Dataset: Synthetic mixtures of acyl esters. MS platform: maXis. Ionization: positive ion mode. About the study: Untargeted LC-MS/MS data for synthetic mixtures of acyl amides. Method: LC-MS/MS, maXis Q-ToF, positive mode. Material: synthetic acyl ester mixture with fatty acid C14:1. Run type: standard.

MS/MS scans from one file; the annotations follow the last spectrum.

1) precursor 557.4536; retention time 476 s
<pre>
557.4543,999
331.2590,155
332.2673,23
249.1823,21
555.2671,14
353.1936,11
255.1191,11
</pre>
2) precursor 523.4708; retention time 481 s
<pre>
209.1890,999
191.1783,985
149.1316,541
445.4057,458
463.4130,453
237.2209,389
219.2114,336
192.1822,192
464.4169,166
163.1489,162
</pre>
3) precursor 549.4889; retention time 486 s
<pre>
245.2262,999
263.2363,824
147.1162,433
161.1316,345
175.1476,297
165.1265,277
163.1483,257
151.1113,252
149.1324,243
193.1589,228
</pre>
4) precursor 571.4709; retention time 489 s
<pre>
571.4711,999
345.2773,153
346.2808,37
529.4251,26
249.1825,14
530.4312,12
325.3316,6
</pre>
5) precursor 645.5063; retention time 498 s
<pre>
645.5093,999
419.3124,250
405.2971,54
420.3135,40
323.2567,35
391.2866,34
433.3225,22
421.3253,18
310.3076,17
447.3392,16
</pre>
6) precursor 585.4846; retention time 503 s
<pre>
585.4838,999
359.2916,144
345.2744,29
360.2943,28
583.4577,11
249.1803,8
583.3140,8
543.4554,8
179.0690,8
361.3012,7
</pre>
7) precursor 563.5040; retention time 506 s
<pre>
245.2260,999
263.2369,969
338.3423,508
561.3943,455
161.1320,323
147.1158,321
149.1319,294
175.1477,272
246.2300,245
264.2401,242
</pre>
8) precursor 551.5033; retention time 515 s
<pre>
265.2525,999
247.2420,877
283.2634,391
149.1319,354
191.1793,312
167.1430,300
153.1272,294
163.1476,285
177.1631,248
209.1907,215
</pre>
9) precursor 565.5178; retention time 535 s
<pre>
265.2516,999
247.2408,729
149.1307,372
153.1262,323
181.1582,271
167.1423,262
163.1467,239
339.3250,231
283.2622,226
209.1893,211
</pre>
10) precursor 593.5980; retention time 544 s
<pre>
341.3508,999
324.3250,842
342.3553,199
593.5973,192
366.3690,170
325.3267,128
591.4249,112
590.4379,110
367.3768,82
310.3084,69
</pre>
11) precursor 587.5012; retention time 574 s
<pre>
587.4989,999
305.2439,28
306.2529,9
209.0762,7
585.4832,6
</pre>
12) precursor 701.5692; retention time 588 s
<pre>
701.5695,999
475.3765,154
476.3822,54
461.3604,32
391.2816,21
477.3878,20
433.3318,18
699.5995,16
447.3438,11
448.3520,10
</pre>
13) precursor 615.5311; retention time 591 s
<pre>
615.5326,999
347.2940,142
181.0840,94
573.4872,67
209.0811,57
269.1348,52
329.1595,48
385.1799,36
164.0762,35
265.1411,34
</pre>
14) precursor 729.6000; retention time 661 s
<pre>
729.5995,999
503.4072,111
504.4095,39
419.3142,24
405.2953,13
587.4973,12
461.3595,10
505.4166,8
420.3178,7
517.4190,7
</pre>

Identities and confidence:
1 (557.4536): Ion C34H62NaO4+, likely [M+Na]+ of C34H62O4; structure open. Likely class: Fatty Acyls. This ion alone may not settle the call. Confidence 0.93.
Peak assignments: 249.1823 C14H26NaO2+ | 331.2590 C20H36NaO2+ | 557.4543 precursor
2 (523.4708): Ion formula C33H63O4+; adduct and structure open. Likely class: Fatty Acyls. Confidence 0.97.
Peak assignments: 149.1316 C11H17+ | 191.1783 C14H23+ | 209.1890 C14H25O+ | 237.2209 C16H29O+ | 463.4130 C30H55O3+ (C3H8O lost)
3 (549.4889): Ion formula C35H65O4+; adduct and structure open. Likely class: Fatty Acyls.
Peak assignments: 147.1162 C11H15+ | 149.1324 C11H17+ | 151.1113 C10H15O+ | 161.1316 C12H17+ | 163.1483 C12H19+ | 165.1265 C11H17O+ | 175.1476 C13H19+ | 193.1589 C13H21O+ | 245.2262 C18H29+ | 263.2363 C18H31O+
4 (571.4709): Ion C35H64NaO4+, likely [M+Na]+ of C35H64O4; structure open. Likely class: Fatty Acyls. This ion alone may not settle the call.
Peak assignments: 249.1825 C14H26NaO2+ | 345.2773 C23H37O2+ | 571.4711 precursor
5 (645.5063): Unknown.
6 (585.4846): Ion C36H66NaO4+, likely [M+Na]+ of C36H66O4; structure open. Likely class: Fatty Acyls. This ion alone may not settle the call.
Peak assignments: 179.0690 C10H11O3+ | 345.2744 C21H38NaO2+ | 359.2916 C22H40NaO2+ | 585.4838 precursor
7 (563.5040): Ion formula C36H67O4+; adduct and structure open. Likely class: Fatty Acyls. Confidence 1.00.
Peak assignments: 147.1158 C11H15+ | 149.1319 C11H17+ | 161.1320 C12H17+ | 175.1477 C13H19+ | 245.2260 C18H29+ | 263.2369 C18H31O+
8 (551.5033): Ion formula C35H67O4+; adduct and structure open. Likely class: Fatty Acyls.
Peak assignments: 149.1319 C11H17+ | 153.1272 C10H17O+ | 163.1476 C12H19+ | 167.1430 C11H19O+ | 177.1631 C13H21+ | 191.1793 C14H23+ | 247.2420 C18H31+ | 265.2525 C18H33O+ | 283.2634 C18H35O2+
9 (565.5178): Ion formula C36H69O4+; adduct and structure open. Likely class: Fatty Acyls. Confidence 1.00.
Peak assignments: 153.1262 C10H17O+ | 167.1423 C11H19O+ | 181.1582 C12H21O+ | 209.1893 C14H25O+ | 247.2408 C18H31+ | 265.2516 C18H33O+ | 283.2622 C18H35O2+ | 339.3250 C22H43O2+
10 (593.5980): Ion C38H77N2O2+, likely [M+H]+ of C38H76N2O2; structure open. Likely class: Fatty Acyls. Confidence 0.96.
Peak assignments: 324.3250 C21H42NO+ | 341.3508 C21H45N2O+ | 593.5973 precursor
Possible structures for C38H76N2O2 [M+H]+ (probability): CCCCCCCCCCCCCCCCC(=O)NCCCCNC(=O)CCCCCCCCCCCCCCCC (in silico), p=14% | not listed, p=86%
11 (587.5012): Ion formula C36H68NaO4+; adduct and structure open.
Peak assignments: 305.2439 C18H34NaO2+ | 587.4989 precursor
12 (701.5692): Ion C42H78NaO6+, likely [M+Na]+ of C42H78O6; structure open. Likely class: Glycerolipids.
Peak assignments: 391.2816 C22H40NaO4+ | 447.3438 C26H48NaO4+ | 475.3765 C30H51O4+ | 701.5695 precursor
13 (615.5311): No confident match or formula.
14 (729.6000): Ion C44H82NaO6+, likely [M+Na]+ of C44H82O6; structure open. Likely class: Glycerolipids.
Peak assignments: 405.2953 C23H42NaO4+ | 419.3142 C26H43O4+ | 461.3595 C27H50NaO4+ | 729.5995 precursor
